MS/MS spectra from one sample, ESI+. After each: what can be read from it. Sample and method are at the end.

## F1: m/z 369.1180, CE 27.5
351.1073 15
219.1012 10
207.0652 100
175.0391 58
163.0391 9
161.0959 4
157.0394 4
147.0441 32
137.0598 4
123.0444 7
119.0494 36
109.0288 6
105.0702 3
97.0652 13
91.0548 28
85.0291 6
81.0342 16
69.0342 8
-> Composition C17H21O9+; not identified further. (p = 1.00).
Peaks:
  351.1073 C17H19O8+ loss of H2O
  219.1012 C13H15O3+ loss of C4H6O6
  207.0652 C11H11O4+ loss of C6H10O5
  175.0391 C10H7O3+ loss of C7H14O6
  163.0391 C9H7O3+
  147.0441 C9H7O2+
  123.0444 C7H7O2+
  119.0494 C8H7O+
  109.0288 C6H5O2+
  97.0652 C6H9O+
  91.0548 C7H7+
  85.0291 C4H5O2+
  81.0342 C5H5O+
  69.0342 C4H5O+

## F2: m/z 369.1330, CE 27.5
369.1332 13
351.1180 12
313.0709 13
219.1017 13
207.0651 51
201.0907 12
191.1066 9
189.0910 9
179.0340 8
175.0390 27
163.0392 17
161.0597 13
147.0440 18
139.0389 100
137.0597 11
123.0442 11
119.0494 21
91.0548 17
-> Composition C21H21O6+; not identified further. (p = 0.99).
Peaks:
  369.1332 C21H21O6+ (precursor)
  313.0709 C17H13O6+ loss of C4H8
  219.1017 C13H15O3+ loss of C8H6O3
  207.0651 C11H11O4+ loss of C10H10O2
  201.0907 C13H13O2+ loss of C8H8O4
  191.1066 C12H15O2+ loss of C9H6O4
  189.0910 C12H13O2+ loss of C9H8O4
  179.0340 C9H7O4+ loss of C12H14O2
  175.0390 C10H7O3+ loss of C11H14O3
  163.0392 C9H7O3+
  161.0597 C10H9O2+
  147.0440 C9H7O2+
  139.0389 C7H7O3+
  137.0597 C8H9O2+
  123.0442 C7H7O2+
  119.0494 C8H7O+
  91.0548 C7H7+

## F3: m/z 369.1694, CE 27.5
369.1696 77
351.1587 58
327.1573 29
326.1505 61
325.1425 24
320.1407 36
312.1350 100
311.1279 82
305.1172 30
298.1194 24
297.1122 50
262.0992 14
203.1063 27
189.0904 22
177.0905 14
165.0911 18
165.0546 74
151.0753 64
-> Composition C22H25O5+; not identified further. (p = 1.00).
Peaks:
  369.1696 C22H25O5+ (precursor)
  351.1587 C22H23O4+ loss of H2O
  326.1505 C20H22O4+•
  320.1407 C21H20O3+•
  312.1350 C19H20O4+•
  311.1279 C19H19O4+ loss of C3H6O
  305.1172 C20H17O3+ loss of C2H8O2
  298.1194 C18H18O4+•
  297.1122 C18H17O4+ loss of C4H8O
  262.0992 C18H14O2+•
  203.1063 C13H15O2+ loss of C9H10O3
  189.0904 C12H13O2+ loss of C10H12O3
  177.0905 C11H13O2+ loss of C11H12O3
  165.0911 C10H13O2+
  165.0546 C9H9O3+
  151.0753 C9H11O2+

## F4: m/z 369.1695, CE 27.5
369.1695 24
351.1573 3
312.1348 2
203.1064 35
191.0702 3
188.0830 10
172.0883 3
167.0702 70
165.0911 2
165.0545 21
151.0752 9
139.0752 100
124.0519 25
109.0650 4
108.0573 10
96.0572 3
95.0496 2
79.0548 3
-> Composition C22H25O5+; not identified further. (p = 0.97).
Peaks:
  369.1695 C22H25O5+ (precursor)
  203.1064 C13H15O2+ loss of C9H10O3
  188.0830 C12H12O2+•
  167.0702 C9H11O3+
  165.0545 C9H9O3+
  151.0752 C9H11O2+
  139.0752 C8H11O2+
  124.0519 C7H8O2+•
  109.0650 C7H9O+

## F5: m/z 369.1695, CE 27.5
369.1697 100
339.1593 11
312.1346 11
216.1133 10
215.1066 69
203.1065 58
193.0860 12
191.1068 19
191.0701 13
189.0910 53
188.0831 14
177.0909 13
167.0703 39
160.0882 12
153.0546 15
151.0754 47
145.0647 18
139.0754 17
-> Composition C22H25O5+; not identified further. (p = 1.00).
Peaks:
  369.1697 C22H25O5+ (precursor)
  339.1593 C21H23O4+ loss of CH2O
  215.1066 C14H15O2+ loss of C8H10O3
  203.1065 C13H15O2+ loss of C9H10O3
  193.0860 C11H13O3+ loss of C11H12O2
  191.1068 C12H15O2+ loss of C10H10O3
  191.0701 C11H11O3+ loss of C11H14O2
  189.0910 C12H13O2+ loss of C10H12O3
  188.0831 C12H12O2+•
  177.0909 C11H13O2+ loss of C11H12O3
  167.0703 C9H11O3+
  160.0882 C11H12O+•
  153.0546 C8H9O3+
  151.0754 C9H11O2+
  145.0647 C10H9O+
  139.0754 C8H11O2+

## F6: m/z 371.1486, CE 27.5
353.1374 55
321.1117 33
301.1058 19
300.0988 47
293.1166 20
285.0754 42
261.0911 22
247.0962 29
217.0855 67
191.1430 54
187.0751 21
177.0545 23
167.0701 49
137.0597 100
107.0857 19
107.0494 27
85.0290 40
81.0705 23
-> Composition C21H23O6+; not identified further. (p = 0.99).
Peaks:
  353.1374 C21H21O5+ loss of H2O
  321.1117 C20H17O4+ loss of CH6O2
  300.0988 C17H16O5+•
  293.1166 C19H17O3+ loss of C2H6O3
  285.0754 C16H13O5+ loss of C5H10O
  261.0911 C18H13O2+ loss of C3H10O4
  247.0962 C14H15O4+ loss of C7H8O2
  217.0855 C13H13O3+ loss of C8H10O3
  191.1430 C13H19O+ loss of C8H4O5
  187.0751 C12H11O2+ loss of C9H12O4
  177.0545 C10H9O3+ loss of C11H14O3
  167.0701 C9H11O3+
  137.0597 C8H9O2+
  107.0857 C8H11+
  107.0494 C7H7O+
  85.0290 C4H5O2+
  81.0705 C6H9+

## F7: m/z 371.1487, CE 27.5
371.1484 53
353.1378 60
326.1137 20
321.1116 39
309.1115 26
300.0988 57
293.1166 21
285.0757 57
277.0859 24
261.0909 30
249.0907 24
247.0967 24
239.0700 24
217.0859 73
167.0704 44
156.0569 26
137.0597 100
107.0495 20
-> Composition C21H23O6+; not identified further. (p = 0.99).
Peaks:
  371.1484 C21H23O6+ (precursor)
  353.1378 C21H21O5+ loss of H2O
  321.1116 C20H17O4+ loss of CH6O2
  309.1115 C19H17O4+ loss of C2H6O2
  300.0988 C17H16O5+•
  293.1166 C19H17O3+ loss of C2H6O3
  285.0757 C16H13O5+ loss of C5H10O
  277.0859 C18H13O3+ loss of C3H10O3
  261.0909 C18H13O2+ loss of C3H10O4
  249.0907 C17H13O2+ loss of C4H10O4
  247.0967 C14H15O4+ loss of C7H8O2
  239.0700 C15H11O3+ loss of C6H12O3
  217.0859 C13H13O3+ loss of C8H10O3
  167.0704 C9H11O3+
  156.0569 C11H8O+•
  137.0597 C8H9O2+
  107.0495 C7H7O+

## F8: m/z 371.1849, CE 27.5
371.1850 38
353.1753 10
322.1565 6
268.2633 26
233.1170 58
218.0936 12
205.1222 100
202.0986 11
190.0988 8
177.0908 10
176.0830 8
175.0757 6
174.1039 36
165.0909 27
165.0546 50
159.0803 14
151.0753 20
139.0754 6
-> Composition C22H27O5+; not identified further. (p = 1.00).
Peaks:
  371.1850 C22H27O5+ (precursor)
  353.1753 C22H25O4+ loss of H2O
  233.1170 C14H17O3+ loss of C8H10O2
  218.0936 C13H14O3+•
  205.1222 C13H17O2+ loss of C9H10O3
  202.0986 C13H14O2+•
  177.0908 C11H13O2+ loss of C11H14O3
  175.0757 C11H11O2+ loss of C11H16O3
  174.1039 C12H14O+•
  165.0909 C10H13O2+
  165.0546 C9H9O3+
  159.0803 C11H11O+
  151.0753 C9H11O2+
  139.0754 C8H11O2+

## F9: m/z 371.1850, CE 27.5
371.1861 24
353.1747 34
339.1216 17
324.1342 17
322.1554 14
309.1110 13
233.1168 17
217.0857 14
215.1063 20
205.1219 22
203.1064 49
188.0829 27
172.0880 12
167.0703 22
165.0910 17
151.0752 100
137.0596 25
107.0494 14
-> Composition C22H27O5+; not identified further. (p = 1.00).
Peaks:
  371.1861 C22H27O5+ (precursor)
  353.1747 C22H25O4+ loss of H2O
  233.1168 C14H17O3+ loss of C8H10O2
  217.0857 C13H13O3+ loss of C9H14O2
  215.1063 C14H15O2+ loss of C8H12O3
  205.1219 C13H17O2+ loss of C9H10O3
  203.1064 C13H15O2+ loss of C9H12O3
  188.0829 C12H12O2+•
  172.0880 C12H12O+•
  167.0703 C9H11O3+
  165.0910 C10H13O2+
  151.0752 C9H11O2+
  137.0596 C8H9O2+
  107.0494 C7H7O+

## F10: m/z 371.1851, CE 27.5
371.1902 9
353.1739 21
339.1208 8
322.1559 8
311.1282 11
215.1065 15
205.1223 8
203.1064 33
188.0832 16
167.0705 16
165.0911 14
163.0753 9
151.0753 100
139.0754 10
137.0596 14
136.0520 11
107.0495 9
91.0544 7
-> Composition C22H27O5+; not identified further. (p = 1.00).
Peaks:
  353.1739 C22H25O4+ loss of H2O
  311.1282 C19H19O4+ loss of C3H8O
  215.1065 C14H15O2+ loss of C8H12O3
  205.1223 C13H17O2+ loss of C9H10O3
  203.1064 C13H15O2+ loss of C9H12O3
  188.0832 C12H12O2+•
  167.0705 C9H11O3+
  165.0911 C10H13O2+
  163.0753 C10H11O2+
  151.0753 C9H11O2+
  139.0754 C8H11O2+
  137.0596 C8H9O2+
  136.0520 C8H8O2+•
  107.0495 C7H7O+
  91.0544 C7H7+

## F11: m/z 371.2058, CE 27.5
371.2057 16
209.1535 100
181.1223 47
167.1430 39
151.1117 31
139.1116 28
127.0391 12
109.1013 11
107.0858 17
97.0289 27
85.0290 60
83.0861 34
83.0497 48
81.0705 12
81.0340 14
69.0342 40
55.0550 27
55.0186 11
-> Composition C19H31O7+; not identified further. (p = 0.99).
Peaks:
  371.2057 C19H31O7+ (precursor)
  209.1535 C13H21O2+ loss of C6H10O5
  181.1223 C11H17O2+ loss of C8H14O5
  167.1430 C11H19O+
  151.1117 C10H15O+
  139.1116 C9H15O+
  127.0391 C6H7O3+
  109.1013 C8H13+
  107.0858 C8H11+
  97.0289 C5H5O2+
  85.0290 C4H5O2+
  83.0861 C6H11+
  83.0497 C5H7O+
  81.0705 C6H9+
  81.0340 C5H5O+
  69.0342 C4H5O+
  55.0550 C4H7+
  55.0186 C3H3O+

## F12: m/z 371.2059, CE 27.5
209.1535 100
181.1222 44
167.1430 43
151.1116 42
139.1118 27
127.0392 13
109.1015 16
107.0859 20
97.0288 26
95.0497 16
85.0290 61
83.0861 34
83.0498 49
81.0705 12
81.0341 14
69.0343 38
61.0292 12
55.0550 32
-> Composition C19H31O7+; not identified further. (p = 0.99).
Peaks:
  209.1535 C13H21O2+ loss of C6H10O5
  181.1222 C11H17O2+ loss of C8H14O5
  167.1430 C11H19O+
  151.1116 C10H15O+
  139.1118 C9H15O+
  127.0392 C6H7O3+
  109.1015 C8H13+
  107.0859 C8H11+
  97.0288 C5H5O2+
  95.0497 C6H7O+
  85.0290 C4H5O2+
  83.0861 C6H11+
  83.0498 C5H7O+
  81.0705 C6H9+
  81.0341 C5H5O+
  69.0343 C4H5O+
  61.0292 C2H5O2+
  55.0550 C4H7+

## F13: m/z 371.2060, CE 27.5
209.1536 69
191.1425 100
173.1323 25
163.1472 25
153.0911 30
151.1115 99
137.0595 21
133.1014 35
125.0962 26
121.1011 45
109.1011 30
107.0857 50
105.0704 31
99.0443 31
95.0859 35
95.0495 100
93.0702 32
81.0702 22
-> Composition C19H31O7+; not identified further. (p = 1.00).
Peaks:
  209.1536 C13H21O2+ loss of C6H10O5
  191.1425 C13H19O+ loss of C6H12O6
  173.1323 C13H17+ loss of C6H14O7
  153.0911 C9H13O2+
  151.1115 C10H15O+
  137.0595 C8H9O2+
  133.1014 C10H13+
  125.0962 C8H13O+
  121.1011 C9H13+
  109.1011 C8H13+
  107.0857 C8H11+
  105.0704 C8H9+
  99.0443 C5H7O2+
  95.0859 C7H11+
  95.0495 C6H7O+
  93.0702 C7H9+
  81.0702 C6H9+

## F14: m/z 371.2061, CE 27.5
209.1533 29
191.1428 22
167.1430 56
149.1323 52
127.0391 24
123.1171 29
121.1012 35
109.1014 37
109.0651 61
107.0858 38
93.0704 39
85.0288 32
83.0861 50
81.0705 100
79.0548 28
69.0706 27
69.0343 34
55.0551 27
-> Composition C19H31O7+; not identified further. (p = 1.00).
Peaks:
  209.1533 C13H21O2+ loss of C6H10O5
  191.1428 C13H19O+ loss of C6H12O6
  167.1430 C11H19O+
  149.1323 C11H17+
  127.0391 C6H7O3+
  123.1171 C9H15+
  121.1012 C9H13+
  109.1014 C8H13+
  109.0651 C7H9O+
  107.0858 C8H11+
  93.0704 C7H9+
  85.0288 C4H5O2+
  83.0861 C6H11+
  81.0705 C6H9+
  79.0548 C6H7+
  69.0706 C5H9+
  69.0343 C4H5O+
  55.0551 C4H7+

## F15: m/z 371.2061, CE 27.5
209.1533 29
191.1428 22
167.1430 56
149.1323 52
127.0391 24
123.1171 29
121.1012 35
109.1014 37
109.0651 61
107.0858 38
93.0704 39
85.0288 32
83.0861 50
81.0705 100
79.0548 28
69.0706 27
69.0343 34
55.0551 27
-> Composition C19H31O7+; not identified further. (p = 1.00).
Peaks:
  209.1533 C13H21O2+ loss of C6H10O5
  191.1428 C13H19O+ loss of C6H12O6
  167.1430 C11H19O+
  149.1323 C11H17+
  127.0391 C6H7O3+
  123.1171 C9H15+
  121.1012 C9H13+
  109.1014 C8H13+
  109.0651 C7H9O+
  107.0858 C8H11+
  93.0704 C7H9+
  85.0288 C4H5O2+
  83.0861 C6H11+
  81.0705 C6H9+
  79.0548 C6H7+
  69.0706 C5H9+
  69.0343 C4H5O+
  55.0551 C4H7+

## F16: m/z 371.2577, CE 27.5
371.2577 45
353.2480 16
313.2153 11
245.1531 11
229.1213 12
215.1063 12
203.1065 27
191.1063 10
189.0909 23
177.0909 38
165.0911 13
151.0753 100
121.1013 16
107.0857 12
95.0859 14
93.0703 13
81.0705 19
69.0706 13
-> Composition C24H35O3+; not identified further. (p = 1.00).
Peaks:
  371.2577 C24H35O3+ (precursor)
  353.2480 C24H33O2+ loss of H2O
  245.1531 C16H21O2+ loss of C8H14O
  215.1063 C14H15O2+ loss of C10H20O
  203.1065 C13H15O2+ loss of C11H20O
  191.1063 C12H15O2+ loss of C12H20O
  189.0909 C12H13O2+ loss of C12H22O
  177.0909 C11H13O2+ loss of C13H22O
  165.0911 C10H13O2+
  151.0753 C9H11O2+
  121.1013 C9H13+
  107.0857 C8H11+
  95.0859 C7H11+
  93.0703 C7H9+
  81.0705 C6H9+
  69.0706 C5H9+

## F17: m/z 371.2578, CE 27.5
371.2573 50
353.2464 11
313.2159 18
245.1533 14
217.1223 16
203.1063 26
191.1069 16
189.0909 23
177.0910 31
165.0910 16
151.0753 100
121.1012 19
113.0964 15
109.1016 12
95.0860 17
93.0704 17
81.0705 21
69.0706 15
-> Composition C24H35O3+; not identified further. (p = 1.00).
Peaks:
  371.2573 C24H35O3+ (precursor)
  313.2159 C21H29O2+ loss of C3H6O
  245.1533 C16H21O2+ loss of C8H14O
  217.1223 C14H17O2+ loss of C10H18O
  203.1063 C13H15O2+ loss of C11H20O
  191.1069 C12H15O2+ loss of C12H20O
  189.0909 C12H13O2+ loss of C12H22O
  177.0910 C11H13O2+ loss of C13H22O
  165.0910 C10H13O2+
  151.0753 C9H11O2+
  121.1012 C9H13+
  113.0964 C7H13O+
  109.1016 C8H13+
  95.0860 C7H11+
  93.0704 C7H9+
  81.0705 C6H9+
  69.0706 C5H9+

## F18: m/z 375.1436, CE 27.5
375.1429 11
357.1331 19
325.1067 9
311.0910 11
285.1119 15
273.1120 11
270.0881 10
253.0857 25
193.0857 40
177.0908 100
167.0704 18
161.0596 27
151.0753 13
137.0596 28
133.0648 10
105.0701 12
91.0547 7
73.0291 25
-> Composition C20H23O7+; not identified further. (p = 0.99).
Peaks:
  375.1429 C20H23O7+ (precursor)
  357.1331 C20H21O6+ loss of H2O
  325.1067 C19H17O5+ loss of CH6O2
  311.0910 C18H15O5+ loss of C2H8O2
  285.1119 C17H17O4+ loss of C3H6O3
  273.1120 C16H17O4+ loss of C4H6O3
  270.0881 C16H14O4+•
  253.0857 C16H13O3+ loss of C4H10O4
  193.0857 C11H13O3+ loss of C9H10O4
  177.0908 C11H13O2+ loss of C9H10O5
  167.0704 C9H11O3+
  161.0596 C10H9O2+
  151.0753 C9H11O2+
  137.0596 C8H9O2+
  133.0648 C9H9O+
  105.0701 C8H9+
  91.0547 C7H7+
  73.0291 C3H5O2+

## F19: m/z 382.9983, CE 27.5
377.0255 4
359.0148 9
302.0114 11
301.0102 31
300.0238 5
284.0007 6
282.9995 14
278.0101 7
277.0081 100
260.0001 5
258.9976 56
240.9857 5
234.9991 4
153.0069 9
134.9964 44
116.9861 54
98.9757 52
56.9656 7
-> Unassigned.

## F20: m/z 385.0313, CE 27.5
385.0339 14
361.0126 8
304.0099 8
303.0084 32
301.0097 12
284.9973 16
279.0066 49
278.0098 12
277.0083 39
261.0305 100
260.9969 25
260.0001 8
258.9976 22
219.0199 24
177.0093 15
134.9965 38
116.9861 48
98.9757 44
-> No confident match or formula.

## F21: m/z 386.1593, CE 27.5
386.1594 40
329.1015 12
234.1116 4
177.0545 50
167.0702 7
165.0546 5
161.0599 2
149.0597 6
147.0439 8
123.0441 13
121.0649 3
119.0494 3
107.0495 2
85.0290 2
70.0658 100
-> No confident match or formula.

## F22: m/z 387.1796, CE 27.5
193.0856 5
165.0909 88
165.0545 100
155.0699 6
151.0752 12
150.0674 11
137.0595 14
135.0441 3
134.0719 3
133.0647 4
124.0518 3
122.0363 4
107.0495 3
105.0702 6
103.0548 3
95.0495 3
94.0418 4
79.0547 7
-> Ion C22H27O6+, likely [M+H]+ of C22H26O6; structure open. (p = 0.90).
Peaks:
  193.0856 C11H13O3+ loss of C11H14O3
  165.0909 C10H13O2+
  165.0545 C9H9O3+
  155.0699 C8H11O3+
  151.0752 C9H11O2+
  150.0674 C9H10O2+•
  137.0595 C8H9O2+
  133.0647 C9H9O+
  105.0702 C8H9+
  79.0547 C6H7+

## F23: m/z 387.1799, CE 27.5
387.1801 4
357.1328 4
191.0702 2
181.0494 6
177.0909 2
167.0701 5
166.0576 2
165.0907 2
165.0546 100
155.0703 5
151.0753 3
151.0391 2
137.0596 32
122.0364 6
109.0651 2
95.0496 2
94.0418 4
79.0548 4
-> Composition C22H27O6+; not identified further. (p = 0.99).
Peaks:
  387.1801 C22H27O6+ (precursor)
  357.1328 C20H21O6+ loss of C2H6
  181.0494 C9H9O4+
  167.0701 C9H11O3+
  165.0546 C9H9O3+
  155.0703 C8H11O3+
  137.0596 C8H9O2+
  79.0548 C6H7+

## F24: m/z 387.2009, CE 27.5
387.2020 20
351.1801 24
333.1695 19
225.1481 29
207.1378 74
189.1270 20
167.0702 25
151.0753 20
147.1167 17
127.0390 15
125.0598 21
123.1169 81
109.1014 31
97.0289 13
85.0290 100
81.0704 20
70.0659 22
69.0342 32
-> Precursor ion composition C19H31O8+; no structure assigned.
Peaks:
  387.2020 C19H31O8+ (precursor)
  351.1801 C19H27O6+ loss of 2 H2O
  333.1695 C19H25O5+ loss of 3 H2O
  225.1481 C13H21O3+ loss of C6H10O5
  207.1378 C13H19O2+ loss of C6H12O6
  189.1270 C13H17O+ loss of C6H14O7
  167.0702 C9H11O3+
  151.0753 C9H11O2+
  147.1167 C11H15+
  127.0390 C6H7O3+
  125.0598 C7H9O2+
  123.1169 C9H15+
  109.1014 C8H13+
  97.0289 C5H5O2+
  85.0290 C4H5O2+
  81.0704 C6H9+
  69.0342 C4H5O+

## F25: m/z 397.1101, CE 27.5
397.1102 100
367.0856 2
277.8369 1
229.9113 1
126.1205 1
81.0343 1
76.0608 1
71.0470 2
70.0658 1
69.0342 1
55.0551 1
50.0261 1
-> Not annotated.

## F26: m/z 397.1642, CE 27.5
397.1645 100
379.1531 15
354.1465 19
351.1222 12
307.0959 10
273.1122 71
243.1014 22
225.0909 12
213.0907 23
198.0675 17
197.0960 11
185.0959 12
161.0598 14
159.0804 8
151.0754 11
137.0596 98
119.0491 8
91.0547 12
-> Composition C23H25O6+; not identified further. (p = 0.98).
Peaks:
  397.1645 C23H25O6+ (precursor)
  379.1531 C23H23O5+ loss of H2O
  354.1465 C21H22O5+•
  351.1222 C21H19O5+ loss of C2H6O
  307.0959 C19H15O4+ loss of C4H10O2
  273.1122 C16H17O4+ loss of C7H8O2
  243.1014 C15H15O3+ loss of C8H10O3
  225.0909 C15H13O2+ loss of C8H12O4
  213.0907 C14H13O2+ loss of C9H12O4
  198.0675 C13H10O2+•
  197.0960 C14H13O+
  185.0959 C13H13O+
  161.0598 C10H9O2+
  159.0804 C11H11O+
  151.0754 C9H11O2+
  137.0596 C8H9O2+
  119.0491 C8H7O+
  91.0547 C7H7+

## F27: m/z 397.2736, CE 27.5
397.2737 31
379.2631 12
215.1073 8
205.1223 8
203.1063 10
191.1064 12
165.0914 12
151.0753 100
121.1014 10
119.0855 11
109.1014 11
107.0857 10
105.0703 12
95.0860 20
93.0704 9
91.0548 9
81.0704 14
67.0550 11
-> Composition C26H37O3+; not identified further. (p = 1.00).
Peaks:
  397.2737 C26H37O3+ (precursor)
  379.2631 C26H35O2+ loss of H2O
  215.1073 C14H15O2+ loss of C12H22O
  205.1223 C13H17O2+ loss of C13H20O
  203.1063 C13H15O2+ loss of C13H22O
  191.1064 C12H15O2+
  165.0914 C10H13O2+
  151.0753 C9H11O2+
  121.1014 C9H13+
  119.0855 C9H11+
  109.1014 C8H13+
  107.0857 C8H11+
  105.0703 C8H9+
  95.0860 C7H11+
  93.0704 C7H9+
  91.0548 C7H7+
  81.0704 C6H9+
  67.0550 C5H7+

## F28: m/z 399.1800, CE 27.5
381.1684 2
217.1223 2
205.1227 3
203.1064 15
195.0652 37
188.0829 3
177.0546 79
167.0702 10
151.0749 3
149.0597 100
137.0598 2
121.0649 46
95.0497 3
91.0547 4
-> Composition C23H27O6+; not identified further. (p = 0.98).
Peaks:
  203.1064 C13H15O2+ loss of C10H12O4
  195.0652 C10H11O4+
  177.0546 C10H9O3+
  167.0702 C9H11O3+
  149.0597 C9H9O2+
  121.0649 C8H9O+
  91.0547 C7H7+

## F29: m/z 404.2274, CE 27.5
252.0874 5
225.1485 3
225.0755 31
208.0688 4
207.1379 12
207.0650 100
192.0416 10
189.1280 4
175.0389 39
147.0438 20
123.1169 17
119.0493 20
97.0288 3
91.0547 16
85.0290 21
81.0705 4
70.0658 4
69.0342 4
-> Ion C19H34NO8+, likely [M+NH4]+ of C19H30O8; structure open. (p = 0.97).
Peaks:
  207.1379 C13H19O2+ loss of C6H15NO6
  207.0650 C11H11O4+ loss of C8H23NO4
  192.0416 C10H8O4+•
  175.0389 C10H7O3+
  147.0438 C9H7O2+
  123.1169 C9H15+
  119.0493 C8H7O+
  91.0547 C7H7+
  85.0290 C4H5O2+
Chance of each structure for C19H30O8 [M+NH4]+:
  0.19 CC(=O)C=C(O)C1=C(C)CC(OC2OC(CO)C(O)C(O)C2O)CC1(C)C
  0.81 something else

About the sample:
Organism listed for the study: Cinnamomum camphora
MS platform: Q Exactive
Title: Reference metabolome of Cinnamomum camphora, several tissues, redundant spectra removed
